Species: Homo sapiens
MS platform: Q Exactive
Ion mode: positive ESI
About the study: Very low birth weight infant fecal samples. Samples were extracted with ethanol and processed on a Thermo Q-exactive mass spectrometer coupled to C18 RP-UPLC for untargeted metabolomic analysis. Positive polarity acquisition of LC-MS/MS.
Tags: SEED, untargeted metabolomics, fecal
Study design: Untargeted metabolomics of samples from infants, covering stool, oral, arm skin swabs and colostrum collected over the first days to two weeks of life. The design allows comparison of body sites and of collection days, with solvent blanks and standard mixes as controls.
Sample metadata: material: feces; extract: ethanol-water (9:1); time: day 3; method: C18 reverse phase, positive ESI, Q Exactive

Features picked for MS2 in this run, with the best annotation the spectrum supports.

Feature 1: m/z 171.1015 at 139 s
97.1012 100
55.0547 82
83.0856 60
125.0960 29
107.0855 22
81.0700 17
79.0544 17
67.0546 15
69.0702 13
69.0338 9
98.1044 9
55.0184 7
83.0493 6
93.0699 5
Ion formula C9H15O3+; adduct and structure open. Class: Lactones. Confidence 1.00.
Fragment ions: m/z 55.0184 C3H3O+; m/z 55.0547 C4H7+; m/z 67.0546 C5H7+; m/z 69.0338 C4H5O+; m/z 69.0702 C5H9+; m/z 79.0544 C6H7+ (C3H8O3 lost); m/z 81.0700 C6H9+ (C3H6O3 lost); m/z 83.0493 C5H7O+ (C4H8O2 lost); m/z 83.0856 C6H11+ (C3H4O3 lost); m/z 93.0699 C7H9+ (C2H6O3 lost); m/z 97.1012 C7H13+ (C2H2O3 lost); m/z 107.0855 C8H11+ (CH2O2 + H2O lost); m/z 125.0960 C8H13O+ (CH2O2 lost)

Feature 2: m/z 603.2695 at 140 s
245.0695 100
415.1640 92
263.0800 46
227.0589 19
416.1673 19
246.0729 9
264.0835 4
Not annotated.

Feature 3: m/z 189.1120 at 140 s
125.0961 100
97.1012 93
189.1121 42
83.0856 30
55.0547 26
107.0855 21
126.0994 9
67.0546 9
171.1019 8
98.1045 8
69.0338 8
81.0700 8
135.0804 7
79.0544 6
Ion formula C9H17O4+; adduct and structure open. Class: Fatty Acyls. Possibly formed in the source. Confidence 1.00.
Fragment ions: m/z 55.0547 C4H7+; m/z 67.0546 C5H7+; m/z 69.0338 C4H5O+; m/z 79.0544 C6H7+; m/z 81.0700 C6H9+; m/z 83.0856 C6H11+; m/z 97.1012 C7H13+ (C2H4O4 lost); m/z 107.0855 C8H11+ (CH6O4 lost); m/z 125.0961 C8H13O+ (CH2O2 + H2O lost); m/z 135.0804 C9H11O+ (3 H2O lost); m/z 171.1019 C9H15O3+ (H2O lost); m/z 189.1121 C9H17O4+ (precursor)

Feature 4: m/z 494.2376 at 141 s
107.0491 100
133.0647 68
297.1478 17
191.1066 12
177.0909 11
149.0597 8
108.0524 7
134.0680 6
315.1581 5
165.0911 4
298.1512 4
[M+NH4]+ of 1,7-bis(4-hydroxyphenyl)-5-[(2R,3R,4S,5S,6R)-3,4,5-trihydroxy-6-(hydroxymethyl)oxan-2-yl]oxyheptan-3-one (C25H32O9); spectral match. O=C(CCc1ccc(O)cc1)CC(CCc1ccc(O)cc1)OC1OC(CO)C(O)C(O)C1O No standard was run, so an isomer is possible. (Diarylheptanoids).
Fragment ions: m/z 107.0491 C7H7O+; m/z 133.0647 C9H9O+; m/z 149.0597 C9H9O2+; m/z 165.0911 C10H13O2+; m/z 177.0909 C11H13O2+; m/z 191.1066 C12H15O2+; m/z 297.1478 C19H21O3+; m/z 315.1581 C19H23O4+

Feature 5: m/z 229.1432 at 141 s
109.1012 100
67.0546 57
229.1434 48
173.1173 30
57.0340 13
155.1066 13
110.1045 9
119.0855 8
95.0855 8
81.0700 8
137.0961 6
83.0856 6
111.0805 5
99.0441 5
Likely formula C12H20O4 ([M+H]+, ion C12H21O4+). Confidence 0.95.
Fragment ions: m/z 57.0340 C3H5O+; m/z 67.0546 C5H7+; m/z 81.0700 C6H9+; m/z 83.0856 C6H11+; m/z 95.0855 C7H11+; m/z 99.0441 C5H7O2+; m/z 109.1012 C8H13+; m/z 111.0805 C7H11O+; m/z 119.0855 C9H11+; m/z 137.0961 C9H13O+ (C3H8O3 lost); m/z 155.1066 C9H15O2+ (C3H6O2 lost); m/z 173.1173 C9H17O3+ (C3H4O lost); m/z 229.1434 C12H21O4+ (precursor)

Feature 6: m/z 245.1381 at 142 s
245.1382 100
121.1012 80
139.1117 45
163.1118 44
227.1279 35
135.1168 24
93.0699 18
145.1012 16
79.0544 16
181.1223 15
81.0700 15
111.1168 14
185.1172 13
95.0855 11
Ion formula C12H21O5+; adduct and structure open. Confidence 1.00.
Fragment ions: m/z 79.0544 C6H7+; m/z 81.0700 C6H9+; m/z 93.0699 C7H9+; m/z 95.0855 C7H11+; m/z 111.1168 C8H15+; m/z 121.1012 C9H13+; m/z 135.1168 C10H15+; m/z 139.1117 C9H15O+; m/z 145.1012 C11H13+; m/z 163.1118 C11H15O+ (CH6O4 lost); m/z 181.1223 C11H17O2+ (CH2O2 + H2O lost); m/z 185.1172 C10H17O3+ (C2H4O2 lost); m/z 227.1279 C12H19O4+ (H2O lost); m/z 245.1382 C12H21O5+ (precursor)

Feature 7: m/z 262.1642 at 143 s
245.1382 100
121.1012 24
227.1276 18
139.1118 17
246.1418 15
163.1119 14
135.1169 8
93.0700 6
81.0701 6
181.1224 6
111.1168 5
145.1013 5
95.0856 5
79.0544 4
Likely formula C12H20O5 ([M+NH4]+, ion C12H24NO5+). Confidence 0.98.
Fragment ions: m/z 79.0544 C6H7+; m/z 81.0701 C6H9+; m/z 93.0700 C7H9+; m/z 95.0856 C7H11+; m/z 111.1168 C8H15+; m/z 121.1012 C9H13+; m/z 135.1169 C10H15+; m/z 139.1118 C9H15O+; m/z 145.1013 C11H13+; m/z 163.1119 C11H15O+ (CH9NO4 lost); m/z 181.1224 C11H17O2+ (CH7NO3 lost); m/z 227.1276 C12H19O4+ (H2O + NH3 lost); m/z 245.1382 C12H21O5+ (NH3 lost)

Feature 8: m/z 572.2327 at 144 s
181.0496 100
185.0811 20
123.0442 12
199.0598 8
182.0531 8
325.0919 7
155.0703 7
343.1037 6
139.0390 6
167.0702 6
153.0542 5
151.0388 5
Likely formula C26H34O13 ([M+NH4]+, ion C26H38NO13+). Class: Tannins. Confidence 0.96.
Ranked candidates for C26H34O13 [M+NH4]+: 8% COc1cc(C(=O)OCC2OC(Oc3c(OC)cc(CCCO)cc3OC)C(O)C(O)C2O)cc(OC)c1O (in silico); 3% COc1cc(C(=O)OCC2OC(Oc3c(OC)cc(CC(C)O)cc3OC)C(O)C(O)C2O)cc(OC)c1O (in silico); 89% other
Fragment ions: m/z 123.0442 C7H7O2+; m/z 139.0390 C7H7O3+; m/z 151.0388 C8H7O3+; m/z 153.0542 C8H9O3+; m/z 155.0703 C8H11O3+; m/z 167.0702 C9H11O3+; m/z 181.0496 C9H9O4+; m/z 185.0811 C9H13O4+; m/z 199.0598 C9H11O5+; m/z 325.0919 C15H17O8+; m/z 343.1037 C15H19O9+

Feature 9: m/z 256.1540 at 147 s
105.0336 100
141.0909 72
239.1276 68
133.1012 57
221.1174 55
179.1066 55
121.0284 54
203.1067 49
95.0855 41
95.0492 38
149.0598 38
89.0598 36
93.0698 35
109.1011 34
Likely formula C13H18O4 ([M+NH4]+, ion C13H22NO4+). Confidence 0.87.
Fragment ions: m/z 89.0598 C4H9O2+; m/z 93.0698 C7H9+; m/z 95.0492 C6H7O+; m/z 95.0855 C7H11+; m/z 105.0336 C7H5O+; m/z 109.1011 C8H13+; m/z 121.0284 C7H5O2+; m/z 133.1012 C10H13+; m/z 141.0909 C8H13O2+; m/z 179.1066 C11H15O2+ (C2H7NO2 lost); m/z 203.1067 C13H15O2+ (2 H2O + NH3 lost); m/z 221.1174 C13H17O3+ (H2O + NH3 lost); m/z 239.1276 C13H19O4+ (NH3 lost)

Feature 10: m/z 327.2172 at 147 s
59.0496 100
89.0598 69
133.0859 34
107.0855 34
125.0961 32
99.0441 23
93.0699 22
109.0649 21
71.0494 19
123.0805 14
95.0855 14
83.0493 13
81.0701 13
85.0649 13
Ion formula C18H31O5+; adduct and structure open. Another ion of the same compound would help confirm this. Confidence 0.95.
Fragment ions: m/z 59.0496 C3H7O+; m/z 71.0494 C4H7O+; m/z 81.0701 C6H9+; m/z 83.0493 C5H7O+; m/z 85.0649 C5H9O+; m/z 93.0699 C7H9+; m/z 95.0855 C7H11+; m/z 99.0441 C5H7O2+; m/z 107.0855 C8H11+; m/z 109.0649 C7H9O+; m/z 123.0805 C8H11O+; m/z 125.0961 C8H13O+

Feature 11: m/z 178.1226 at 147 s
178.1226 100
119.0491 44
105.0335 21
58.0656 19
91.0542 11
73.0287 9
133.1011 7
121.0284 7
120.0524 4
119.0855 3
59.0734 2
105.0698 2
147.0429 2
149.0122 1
Ion formula C11H16NO+; adduct and structure open. Confidence 1.00.
Ranked candidates for C11H16NO [M]+: 16% (2-formylphenyl)methyl-trimethylazanium, C[N+](C)(C)Cc1ccccc1C=O; 9% trimethyl(phenacyl)azanium, C[N+](C)(C)CC(=O)c1ccccc1; 6% (3-formylphenyl)methyl-trimethylazanium, C[N+](C)(C)Cc1cccc(C=O)c1; 69% other
Fragment ions: m/z 58.0656 C3H8N+; m/z 91.0542 C7H7+ (C4H9NO lost); m/z 105.0335 C7H5O+ (C4H11N lost); m/z 119.0491 C8H7O+ (C3H9N lost); m/z 119.0855 C9H11+ (C2H5NO lost); m/z 133.1011 C10H13+ (CH3NO lost); m/z 178.1226 C11H16NO+ (precursor)

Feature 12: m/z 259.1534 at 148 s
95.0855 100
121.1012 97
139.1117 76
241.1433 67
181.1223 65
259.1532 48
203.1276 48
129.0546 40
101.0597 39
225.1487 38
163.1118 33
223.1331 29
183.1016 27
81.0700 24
Best ion formula, uncertain: C13H23O5+. Confidence 0.81.
Fragment ions: m/z 81.0700 C6H9+; m/z 95.0855 C7H11+; m/z 101.0597 C5H9O2+; m/z 121.1012 C9H13+; m/z 129.0546 C6H9O3+; m/z 139.1117 C9H15O+; m/z 163.1118 C11H15O+ (C2H8O4 lost); m/z 181.1223 C11H17O2+ (C2H6O3 lost); m/z 183.1016 C10H15O3+ (C3H8O2 lost); m/z 203.1276 C10H19O4+ (C3H4O lost); m/z 223.1331 C13H19O3+ (2 H2O lost); m/z 241.1433 C13H21O4+ (H2O lost); m/z 259.1532 C13H23O5+ (precursor)

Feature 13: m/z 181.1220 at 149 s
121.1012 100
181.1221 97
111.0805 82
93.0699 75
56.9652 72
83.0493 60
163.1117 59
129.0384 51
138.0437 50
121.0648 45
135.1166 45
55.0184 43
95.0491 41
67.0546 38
Ion formula C11H17O2+; adduct and structure open. Confidence 1.00.
Fragment ions: m/z 55.0184 C3H3O+; m/z 67.0546 C5H7+; m/z 83.0493 C5H7O+ (C6H10O lost); m/z 93.0699 C7H9+ (C4H8O2 lost); m/z 95.0491 C6H7O+ (C5H10O lost); m/z 111.0805 C7H11O+ (C4H6O lost); m/z 121.0648 C8H9O+ (C3H8O lost); m/z 121.1012 C9H13+ (C2H4O2 lost); m/z 135.1166 C10H15+ (CH2O2 lost); m/z 163.1117 C11H15O+ (H2O lost); m/z 181.1221 C11H17O2+ (precursor)

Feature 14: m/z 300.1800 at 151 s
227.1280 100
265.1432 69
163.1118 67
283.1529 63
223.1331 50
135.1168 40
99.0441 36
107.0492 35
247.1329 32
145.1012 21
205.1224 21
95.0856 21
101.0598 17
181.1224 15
Likely formula C15H22O5 ([M+NH4]+, ion C15H26NO5+). Confidence 0.98.
Ranked candidates for C15H22O5 [M+NH4]+: 8% artemisinin, CC1CCC2C(C)C(=O)OC3OC4(C)CCC1C32OO4; 4% Pleurospiroketal A, C=C1C2CCC(C)(O)C(O)C2OC12OC(C)(C)CC2=O; 4% 4,4-bis(2-oxopropyl)nonane-2,5,8-trione, CC(=O)CCC(=O)C(CC(C)=O)(CC(C)=O)CC(C)=O; 3% C=C1C(=O)OC(CC(C)=O)C1CC(=O)C(C)CCCO; 81% other
Fragment ions: m/z 95.0856 C7H11+; m/z 99.0441 C5H7O2+; m/z 101.0598 C5H9O2+; m/z 107.0492 C7H7O+; m/z 135.1168 C10H15+; m/z 145.1012 C11H13+; m/z 163.1118 C11H15O+; m/z 181.1224 C11H17O2+; m/z 205.1224 C13H17O2+ (C2H9NO3 lost); m/z 223.1331 C13H19O3+ (C2H7NO2 lost); m/z 227.1280 C12H19O4+ (C3H7NO lost); m/z 247.1329 C15H19O3+ (2 H2O + NH3 lost); m/z 265.1432 C15H21O4+ (H2O + NH3 lost); m/z 283.1529 C15H23O5+ (NH3 lost)

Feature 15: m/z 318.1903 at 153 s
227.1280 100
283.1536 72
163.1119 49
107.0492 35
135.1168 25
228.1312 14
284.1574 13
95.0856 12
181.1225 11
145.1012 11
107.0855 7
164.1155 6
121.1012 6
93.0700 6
Likely formula C15H24O6 ([M+NH4]+, ion C15H28NO6+). Confidence 0.97.
Fragment ions: m/z 93.0700 C7H9+; m/z 95.0856 C7H11+; m/z 107.0492 C7H7O+; m/z 107.0855 C8H11+; m/z 121.1012 C9H13+; m/z 135.1168 C10H15+; m/z 145.1012 C11H13+; m/z 163.1119 C11H15O+; m/z 181.1225 C11H17O2+; m/z 227.1280 C12H19O4+ (C3H9NO2 lost); m/z 283.1536 C15H23O5+ (H2O + NH3 lost)

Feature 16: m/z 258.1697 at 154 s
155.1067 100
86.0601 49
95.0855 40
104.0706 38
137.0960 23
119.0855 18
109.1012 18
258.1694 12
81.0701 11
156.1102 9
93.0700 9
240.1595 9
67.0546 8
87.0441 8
Ion formula C13H24NO4+; adduct and structure open. Confidence 1.00.
Fragment ions: m/z 67.0546 C5H7+; m/z 81.0701 C6H9+; m/z 86.0601 C4H8NO+; m/z 87.0441 C4H7O2+; m/z 93.0700 C7H9+; m/z 95.0855 C7H11+; m/z 104.0706 C4H10NO2+; m/z 109.1012 C8H13+; m/z 119.0855 C9H11+; m/z 137.0960 C9H13O+; m/z 155.1067 C9H15O2+; m/z 240.1595 C13H22NO3+ (H2O lost); m/z 258.1694 C13H24NO4+ (precursor)

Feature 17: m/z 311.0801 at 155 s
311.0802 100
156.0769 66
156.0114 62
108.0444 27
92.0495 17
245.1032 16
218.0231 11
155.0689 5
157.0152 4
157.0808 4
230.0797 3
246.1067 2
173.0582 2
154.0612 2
Neutral formula C12H14N4O4S ([M+H]+); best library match Sulfadimethoxine, SMILES COc1cc(NS(=O)(=O)c2ccc(N)cc2)nc(OC)n1. Alternative with the same formula: Sulfadoxine (COc1ncnc(NS(=O)(=O)c2ccc(N)cc2)c1OC). Compound class: Benzenoids / Benzene and substituted derivatives.
Fragment ions: m/z 92.0495 C6H6N+; m/z 108.0444 C6H6NO+; m/z 154.0612 C6H8N3O2+; m/z 156.0114 C6H6NO2S+; m/z 156.0769 C6H10N3O2+; m/z 218.0231 C6H8N3O4S+ (C6H7N lost); m/z 245.1032 C12H13N4O2+ (H2O2S lost); m/z 311.0802 C12H15N4O4S+ (precursor)

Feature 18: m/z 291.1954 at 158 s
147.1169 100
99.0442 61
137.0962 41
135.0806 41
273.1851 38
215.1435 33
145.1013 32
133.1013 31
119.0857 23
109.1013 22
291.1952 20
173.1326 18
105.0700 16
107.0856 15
Ion formula C18H27O3+; adduct and structure open. Confidence 1.00.
Fragment ions: m/z 99.0442 C5H7O2+; m/z 105.0700 C8H9+; m/z 107.0856 C8H11+; m/z 109.1013 C8H13+; m/z 119.0857 C9H11+; m/z 133.1013 C10H13+; m/z 135.0806 C9H11O+; m/z 137.0962 C9H13O+; m/z 145.1013 C11H13+; m/z 147.1169 C11H15+; m/z 173.1326 C13H17+; m/z 215.1435 C15H19O+ (C3H8O2 lost); m/z 273.1851 C18H25O2+ (H2O lost); m/z 291.1952 C18H27O3+ (precursor)

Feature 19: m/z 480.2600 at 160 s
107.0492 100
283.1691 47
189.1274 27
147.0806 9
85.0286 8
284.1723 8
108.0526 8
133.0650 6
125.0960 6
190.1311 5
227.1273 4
2-[1,7-bis(4-hydroxyphenyl)heptan-3-yloxy]-6-(hydroxymethyl)oxane-3,4,5-triol, C25H34O8, [M+NH4]+, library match (level 2). SMILES OCC1OC(OC(CCCCc2ccc(O)cc2)CCc2ccc(O)cc2)C(O)C(O)C1O Stereochemistry is not determined. Belongs to Phenylpropanoids and polyketides / Diarylheptanoids.
Fragment ions: m/z 85.0286 C4H5O2+; m/z 107.0492 C7H7O+; m/z 133.0650 C9H9O+; m/z 147.0806 C10H11O+; m/z 189.1274 C13H17O+; m/z 283.1691 C19H23O2+

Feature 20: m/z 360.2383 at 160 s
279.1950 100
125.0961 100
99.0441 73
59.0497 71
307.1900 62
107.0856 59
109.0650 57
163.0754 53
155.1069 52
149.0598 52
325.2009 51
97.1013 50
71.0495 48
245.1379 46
Likely formula C18H30O6 ([M+NH4]+, ion C18H34NO6+). Confidence 0.96.
Fragment ions: m/z 59.0497 C3H7O+; m/z 71.0495 C4H7O+; m/z 97.1013 C7H13+; m/z 99.0441 C5H7O2+; m/z 107.0856 C8H11+; m/z 109.0650 C7H9O+; m/z 125.0961 C8H13O+; m/z 149.0598 C9H9O2+; m/z 155.1069 C9H15O2+; m/z 163.0754 C10H11O2+; m/z 245.1379 C12H21O5+; m/z 279.1950 C17H27O3+ (CH7NO3 lost); m/z 307.1900 C18H27O4+ (2 H2O + NH3 lost); m/z 325.2009 C18H29O5+ (H2O + NH3 lost)

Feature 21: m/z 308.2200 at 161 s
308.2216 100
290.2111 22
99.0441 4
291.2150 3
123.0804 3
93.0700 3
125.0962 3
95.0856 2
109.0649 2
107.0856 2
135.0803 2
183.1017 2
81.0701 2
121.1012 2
Ion formula C18H30NO3+; adduct and structure open. Confidence 1.00.
Fragment ions: m/z 81.0701 C6H9+; m/z 93.0700 C7H9+; m/z 95.0856 C7H11+; m/z 99.0441 C5H7O2+; m/z 107.0856 C8H11+; m/z 109.0649 C7H9O+; m/z 121.1012 C9H13+; m/z 123.0804 C8H11O+; m/z 125.0962 C8H13O+; m/z 135.0803 C9H11O+; m/z 183.1017 C10H15O3+; m/z 290.2111 C18H28NO2+ (H2O lost); m/z 308.2216 C18H30NO3+ (precursor)

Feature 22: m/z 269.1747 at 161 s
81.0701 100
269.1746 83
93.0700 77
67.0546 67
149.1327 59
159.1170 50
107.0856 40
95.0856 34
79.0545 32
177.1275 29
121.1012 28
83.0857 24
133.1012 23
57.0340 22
Ion formula C15H25O4+; adduct and structure open. Confidence 1.00.
Fragment ions: m/z 57.0340 C3H5O+; m/z 67.0546 C5H7+; m/z 79.0545 C6H7+; m/z 81.0701 C6H9+; m/z 83.0857 C6H11+; m/z 93.0700 C7H9+; m/z 95.0856 C7H11+; m/z 107.0856 C8H11+; m/z 121.1012 C9H13+; m/z 133.1012 C10H13+; m/z 149.1327 C11H17+; m/z 159.1170 C12H15+; m/z 177.1275 C12H17O+ (C3H8O3 lost); m/z 269.1746 C15H25O4+ (precursor)

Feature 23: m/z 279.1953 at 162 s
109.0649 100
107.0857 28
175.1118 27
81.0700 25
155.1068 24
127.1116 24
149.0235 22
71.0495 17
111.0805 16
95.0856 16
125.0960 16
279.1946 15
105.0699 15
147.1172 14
Ion formula C17H27O3+; adduct and structure open. Confidence 0.99.
Fragment ions: m/z 71.0495 C4H7O+; m/z 81.0700 C6H9+; m/z 95.0856 C7H11+; m/z 105.0699 C8H9+; m/z 107.0857 C8H11+; m/z 109.0649 C7H9O+; m/z 111.0805 C7H11O+; m/z 125.0960 C8H13O+; m/z 127.1116 C8H15O+; m/z 147.1172 C11H15+; m/z 155.1068 C9H15O2+; m/z 175.1118 C12H15O+; m/z 279.1946 C17H27O3+ (precursor)

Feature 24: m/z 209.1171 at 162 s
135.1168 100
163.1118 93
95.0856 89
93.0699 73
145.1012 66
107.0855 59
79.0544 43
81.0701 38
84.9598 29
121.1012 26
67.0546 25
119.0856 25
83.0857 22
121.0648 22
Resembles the [M+H]+ spectrum of Dihydroactinidiolide (CC1(C)CCCC2(C)OC(=O)C=C12, m/z 181.1223); the precursor differs by +CO. (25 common, 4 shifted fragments) Likely C12H16O3, observed as [M+H]+. The scaffold is a hypothesis.
Fragment ions: m/z 67.0546 C5H7+; m/z 79.0544 C6H7+; m/z 81.0701 C6H9+; m/z 93.0699 C7H9+; m/z 95.0856 C7H11+; m/z 107.0855 C8H11+; m/z 119.0856 C9H11+ (C3H6O3 lost); m/z 121.0648 C8H9O+ (C4H8O2 lost); m/z 121.1012 C9H13+ (C3H4O3 lost); m/z 135.1168 C10H15+ (C2H2O3 lost); m/z 145.1012 C11H13+ (CH2O2 + H2O lost); m/z 163.1118 C11H15O+ (CH2O2 lost)

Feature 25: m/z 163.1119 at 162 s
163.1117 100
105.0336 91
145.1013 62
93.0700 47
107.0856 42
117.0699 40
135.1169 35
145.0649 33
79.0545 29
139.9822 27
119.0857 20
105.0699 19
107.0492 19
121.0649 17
Ion formula C11H15O+; adduct and structure open. Confidence 1.00.
Fragment ions: m/z 79.0545 C6H7+ (C5H8O lost); m/z 93.0700 C7H9+ (C4H6O lost); m/z 105.0336 C7H5O+ (C4H10 lost); m/z 105.0699 C8H9+ (C3H6O lost); m/z 107.0492 C7H7O+ (C4H8 lost); m/z 107.0856 C8H11+ (C3H4O lost); m/z 117.0699 C9H9+ (C2H6O lost); m/z 119.0857 C9H11+ (C2H4O lost); m/z 121.0649 C8H9O+ (C3H6 lost); m/z 135.1169 C10H15+ (CO lost); m/z 145.1013 C11H13+ (H2O lost); m/z 163.1117 C11H15O+ (precursor)

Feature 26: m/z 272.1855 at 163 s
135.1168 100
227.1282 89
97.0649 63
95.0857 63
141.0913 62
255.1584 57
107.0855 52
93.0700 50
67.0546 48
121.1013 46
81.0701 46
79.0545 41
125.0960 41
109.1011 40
Ion formula C14H26NO4+; adduct and structure open. Confidence 0.99.
Fragment ions: m/z 67.0546 C5H7+; m/z 79.0545 C6H7+; m/z 81.0701 C6H9+; m/z 93.0700 C7H9+; m/z 95.0857 C7H11+; m/z 97.0649 C6H9O+; m/z 107.0855 C8H11+; m/z 109.1011 C8H13+; m/z 121.1013 C9H13+; m/z 125.0960 C8H13O+; m/z 135.1168 C10H15+; m/z 141.0913 C8H13O2+; m/z 227.1282 C12H19O4+ (C2H7N lost); m/z 255.1584 C14H23O4+ (NH3 lost)

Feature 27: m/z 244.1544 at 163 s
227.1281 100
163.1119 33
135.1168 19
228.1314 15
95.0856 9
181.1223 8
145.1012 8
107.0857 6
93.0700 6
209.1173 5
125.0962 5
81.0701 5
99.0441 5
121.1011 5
Ion formula C12H22NO4+; adduct and structure open. Confidence 1.00.
Fragment ions: m/z 81.0701 C6H9+; m/z 93.0700 C7H9+; m/z 95.0856 C7H11+; m/z 99.0441 C5H7O2+; m/z 107.0857 C8H11+; m/z 121.1011 C9H13+; m/z 125.0962 C8H13O+; m/z 135.1168 C10H15+; m/z 145.1012 C11H13+ (CH9NO4 lost); m/z 163.1119 C11H15O+ (CH7NO3 lost); m/z 181.1223 C11H17O2+ (CH5NO2 lost); m/z 209.1173 C12H17O3+ (H2O + NH3 lost); m/z 227.1281 C12H19O4+ (NH3 lost)

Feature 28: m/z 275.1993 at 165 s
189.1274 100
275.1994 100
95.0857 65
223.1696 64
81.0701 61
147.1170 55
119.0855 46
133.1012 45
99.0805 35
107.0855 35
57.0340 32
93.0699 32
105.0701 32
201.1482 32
Ion formula C18H27O2+; adduct and structure open. Confidence 1.00.
Fragment ions: m/z 57.0340 C3H5O+; m/z 81.0701 C6H9+; m/z 93.0699 C7H9+; m/z 95.0857 C7H11+; m/z 99.0805 C6H11O+; m/z 105.0701 C8H9+; m/z 107.0855 C8H11+; m/z 119.0855 C9H11+; m/z 133.1012 C10H13+; m/z 147.1170 C11H15+; m/z 189.1274 C13H17O+ (C5H10O lost); m/z 223.1696 C14H23O2+ (C4H4 lost); m/z 275.1994 C18H27O2+ (precursor)

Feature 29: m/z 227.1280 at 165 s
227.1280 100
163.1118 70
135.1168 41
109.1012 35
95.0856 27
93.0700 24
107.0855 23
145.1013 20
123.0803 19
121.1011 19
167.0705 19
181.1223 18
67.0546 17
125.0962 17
Ion formula C12H19O4+; adduct and structure open. Confidence 1.00.
Fragment ions: m/z 67.0546 C5H7+; m/z 93.0700 C7H9+; m/z 95.0856 C7H11+; m/z 107.0855 C8H11+; m/z 109.1012 C8H13+; m/z 121.1011 C9H13+; m/z 123.0803 C8H11O+; m/z 125.0962 C8H13O+; m/z 135.1168 C10H15+ (C2H4O4 lost); m/z 145.1013 C11H13+ (CH6O4 lost); m/z 163.1118 C11H15O+ (CH2O2 + H2O lost); m/z 167.0705 C9H11O3+ (C3H8O lost); m/z 181.1223 C11H17O2+ (CH2O2 lost); m/z 227.1280 C12H19O4+ (precursor)

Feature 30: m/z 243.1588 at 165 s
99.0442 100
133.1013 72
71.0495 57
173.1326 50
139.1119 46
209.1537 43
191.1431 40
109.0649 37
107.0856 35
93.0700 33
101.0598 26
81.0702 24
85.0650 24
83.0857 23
Likely formula C13H22O4 ([M+H]+, ion C13H23O4+). Confidence 0.88.
Fragment ions: m/z 71.0495 C4H7O+; m/z 81.0702 C6H9+; m/z 83.0857 C6H11+; m/z 85.0650 C5H9O+; m/z 93.0700 C7H9+; m/z 99.0442 C5H7O2+; m/z 101.0598 C5H9O2+; m/z 107.0856 C8H11+; m/z 109.0649 C7H9O+; m/z 133.1013 C10H13+; m/z 139.1119 C9H15O+

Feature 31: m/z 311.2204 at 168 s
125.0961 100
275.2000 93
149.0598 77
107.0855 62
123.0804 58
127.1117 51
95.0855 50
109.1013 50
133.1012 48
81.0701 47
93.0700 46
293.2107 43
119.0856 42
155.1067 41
Ion formula C18H31O4+; adduct and structure open. Confidence 0.99.
Fragment ions: m/z 81.0701 C6H9+; m/z 93.0700 C7H9+; m/z 95.0855 C7H11+; m/z 107.0855 C8H11+; m/z 109.1013 C8H13+; m/z 119.0856 C9H11+; m/z 123.0804 C8H11O+; m/z 125.0961 C8H13O+; m/z 127.1117 C8H15O+; m/z 133.1012 C10H13+; m/z 149.0598 C9H9O2+; m/z 155.1067 C9H15O2+; m/z 275.2000 C18H27O2+ (2 H2O lost); m/z 293.2107 C18H29O3+ (H2O lost)

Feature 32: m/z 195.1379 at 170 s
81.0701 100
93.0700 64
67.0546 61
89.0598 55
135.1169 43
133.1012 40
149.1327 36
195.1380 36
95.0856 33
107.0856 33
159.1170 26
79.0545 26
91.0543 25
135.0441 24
Ion formula C12H19O2+; adduct and structure open. Confidence 1.00.
Fragment ions: m/z 67.0546 C5H7+; m/z 79.0545 C6H7+; m/z 81.0701 C6H9+; m/z 91.0543 C7H7+; m/z 93.0700 C7H9+; m/z 95.0856 C7H11+; m/z 107.0856 C8H11+ (C4H8O2 lost); m/z 133.1012 C10H13+ (C2H6O2 lost); m/z 135.1169 C10H15+ (C2H4O2 lost); m/z 149.1327 C11H17+ (CH2O2 lost); m/z 159.1170 C12H15+ (2 H2O lost); m/z 195.1380 C12H19O2+ (precursor)

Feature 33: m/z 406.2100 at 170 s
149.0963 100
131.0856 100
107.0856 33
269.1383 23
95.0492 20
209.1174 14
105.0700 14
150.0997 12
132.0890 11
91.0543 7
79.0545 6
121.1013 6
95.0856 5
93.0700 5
Likely formula C18H28O9 ([M+NH4]+, ion C18H32NO9+). Confidence 0.99.
Fragment ions: m/z 79.0545 C6H7+; m/z 91.0543 C7H7+; m/z 93.0700 C7H9+; m/z 95.0492 C6H7O+; m/z 95.0856 C7H11+; m/z 105.0700 C8H9+; m/z 107.0856 C8H11+; m/z 121.1013 C9H13+; m/z 131.0856 C10H11+; m/z 149.0963 C10H13O+; m/z 209.1174 C12H17O3+; m/z 269.1383 C14H21O5+
